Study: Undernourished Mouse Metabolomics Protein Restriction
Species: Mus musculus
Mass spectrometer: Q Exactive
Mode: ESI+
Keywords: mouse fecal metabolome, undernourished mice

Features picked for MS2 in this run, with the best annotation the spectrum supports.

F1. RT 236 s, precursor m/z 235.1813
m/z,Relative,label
58.065,38,
76.039,66,
86.097,1000,C5H12N+
91.054,117,C7H7+
105.070,11,
132.102,14,
194.082,19,
235.182,193,C14H23N2O+ precursor
ID: Likely formula C14H22N2O ([M+H]+, ion C14H23N2O+).

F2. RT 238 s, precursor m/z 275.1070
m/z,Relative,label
56.050,101,C3H6N+
61.011,117,C2H5S+
70.065,479,C4H8N+
104.053,200,C4H10NS+
116.071,1000,C5H10NO2+
160.043,24,
227.103,17,
247.112,43,C10H19N2O3S+
275.106,17,C11H19N2O4S+ precursor
ID: Likely formula C11H18N2O4S ([M+H]+, ion C11H19N2O4S+). Class: Carboxylic acids and derivatives.
Structure candidates for C11H18N2O4S [M+H]+, most likely first: CSCCC(NC=O)C(=O)N1CCCC1C(=O)O (in silico) (0.23); none of these (0.77)

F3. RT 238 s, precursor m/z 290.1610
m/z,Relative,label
59.049,59,C3H7O+
81.070,156,C6H9+
101.060,257,C5H9O2+
109.065,403,C7H9O+
111.044,231,C6H7O2+
121.102,201,C9H13+
123.081,160,C8H11O+
123.117,73,C9H15+
127.076,290,C7H11O2+
139.112,225,C9H15O+
149.096,60,C10H13O+
167.107,128,C10H15O2+
169.086,1000,C9H13O3+
185.117,127,C10H17O3+
227.129,360,C12H19O4+
255.123,117,C13H19O5+
273.134,177,C13H21O6+
290.160,219,C13H24NO6+ precursor
ID: Composition C13H24NO6+; not identified further.

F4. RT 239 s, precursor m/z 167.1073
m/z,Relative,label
55.018,48,C3H3O+
57.034,86,C3H5O+
67.054,93,C5H7+
79.054,326,C6H7+
81.070,60,C6H9+
84.960,100,
91.054,91,C7H7+
93.070,265,C7H9+
95.049,47,C6H7O+
97.065,50,C6H9O+
105.070,151,C8H9+
107.086,1000,C8H11+
109.065,62,C7H9O+
121.101,219,C9H13+
123.081,103,C8H11O+
131.086,80,C10H11+
149.096,277,C10H13O+
167.107,92,C10H15O2+ precursor
ID: Composition C10H15O2+; not identified further.

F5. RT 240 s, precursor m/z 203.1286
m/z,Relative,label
55.018,103,
57.034,268,C3H5O+
67.054,182,C5H7+
69.070,114,C5H9+
71.049,295,C4H7O+
79.054,475,C6H7+
81.070,234,C6H9+
93.070,281,C7H9+
97.065,321,C6H9O+
99.044,106,C5H7O2+
105.070,168,
107.086,1000,C8H11+
109.065,111,C7H9O+
121.101,333,
123.081,111,C8H11O+
131.086,175,
149.096,527,C10H13O+
167.107,278,C10H15O2+
ID: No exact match. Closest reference: 10-Hydroxydecanoic acid, O=C(O)CCCCCCCCCO ([M+H]+ 189.1485), shifted by +13.9793 (+O -H2). (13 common, 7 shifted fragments) Formula C10H18O4, [M+H]+. Treat the relationship as a lead only.

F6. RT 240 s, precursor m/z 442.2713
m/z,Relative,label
58.065,30,
70.065,35,
72.081,681,C4H10N+
84.081,24,
100.076,35,
107.049,621,C7H7O+
112.112,37,C7H14N+
121.065,18,
149.060,108,C9H9O2+
205.134,163,C12H17N2O+
206.118,900,C12H16NO2+
220.134,73,C13H18NO2+
223.145,16,
276.208,64,C16H26N3O+
277.192,62,C16H25N2O2+
294.218,43,C16H28N3O2+
425.245,71,C25H33N2O4+
442.271,1000,C25H36N3O4+ precursor
ID: Likely formula C25H35N3O4 ([M+H]+, ion C25H36N3O4+). Class: Phenols.
Structure candidates for C25H35N3O4 [M+H]+, most likely first: NCCCCN(CCCNC(=O)CCc1ccc(O)cc1)C(=O)CCc1ccc(O)cc1 (in silico) (0.17); O=C(CCc1ccc(O)cc1)NCCCCNCCCNC(=O)CCc1ccc(O)cc1 (in silico) (0.03); none of these (0.80)

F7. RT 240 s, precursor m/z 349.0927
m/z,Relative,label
107.050,199,C7H7O+
111.044,71,C6H7O2+
121.065,66,C8H9O+
123.044,198,C7H7O2+
133.029,84,C8H5O2+
135.044,187,C8H7O2+
137.024,1000,C7H5O3+
149.060,114,C9H9O2+
151.039,155,C8H7O3+
152.047,79,
153.055,109,C8H9O3+
163.039,66,C9H7O3+
164.047,113,C9H8O3+•
177.055,83,C10H9O3+
181.050,123,C9H9O4+
182.058,98,
319.081,66,C16H15O7+
331.082,87,C17H15O7+
ID: Composition C17H17O8+; not identified further.

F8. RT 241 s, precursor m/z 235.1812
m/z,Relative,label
58.066,40,C3H8N+
76.039,303,
86.097,1000,C5H12N+
91.054,447,C7H7+
105.070,12,
107.086,12,
149.096,15,
171.117,12,
172.107,13,
189.054,12,
194.082,65,
200.773,10,
217.123,11,
235.181,239,C14H23N2O+ precursor
ID: Likely formula C14H22N2O ([M+H]+, ion C14H23N2O+).

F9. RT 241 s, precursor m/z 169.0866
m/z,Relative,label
67.054,64,C5H7+
69.034,119,C4H5O+
79.054,123,C6H7+
81.070,565,C6H9+
85.065,68,C5H9O+
95.086,126,C7H11+
99.081,52,C6H11O+
107.086,44,C8H11+
109.065,1000,C7H9O+
111.044,475,C6H7O2+
111.081,119,C7H11O+
123.081,532,C8H11O+
123.117,48,
127.076,227,C7H11O2+
141.055,67,C7H9O3+
151.076,113,C9H11O2+
151.112,47,
169.087,205,C9H13O3+ precursor
ID: Composition C9H13O3+; not identified further.

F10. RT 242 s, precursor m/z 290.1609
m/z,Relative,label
81.070,171,C6H9+
101.060,371,C5H9O2+
109.065,526,C7H9O+
111.045,327,C6H7O2+
121.101,180,C9H13+
123.081,203,C8H11O+
123.117,88,C9H15+
127.076,294,C7H11O2+
139.112,320,C9H15O+
167.108,166,C10H15O2+
169.086,1000,C9H13O3+
185.118,153,C10H17O3+
191.106,90,
227.128,386,C12H19O4+
237.114,90,C13H17O4+
255.123,196,C13H19O5+
273.134,270,C13H21O6+
290.160,110,C13H24NO6+ precursor
ID: Composition C13H24NO6+; not identified further.

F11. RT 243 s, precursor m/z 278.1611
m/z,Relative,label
57.034,218,C3H5O+
69.070,219,C5H9+
79.054,162,C6H7+
81.070,182,C6H9+
91.054,296,C7H7+
97.065,1000,C6H9O+
99.080,142,C6H11O+
105.070,303,C8H9+
115.076,834,C6H11O2+
119.085,145,C9H11+
125.060,289,C7H9O2+
161.096,146,C11H13O+
179.107,154,C11H15O2+
191.086,139,
207.102,133,C12H15O3+
225.113,365,C12H17O4+
233.133,199,
243.123,386,C12H19O5+
ID: Likely formula C12H20O6 ([M+NH4]+, ion C12H24NO6+).

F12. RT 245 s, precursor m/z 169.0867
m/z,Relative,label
67.054,44,C5H7+
69.034,235,C4H5O+
71.049,35,
79.054,159,C6H7+
81.070,555,C6H9+
85.065,93,C5H9O+
95.086,65,C7H11+
99.081,128,C6H11O+
109.065,1000,C7H9O+
111.044,677,C6H7O2+
111.081,36,
123.081,573,C8H11O+
123.117,72,
127.076,350,C7H11O2+
141.055,39,
141.091,37,
151.076,110,C9H11O2+
169.086,375,C9H13O3+ precursor
ID: Composition C9H13O3+; not identified further.
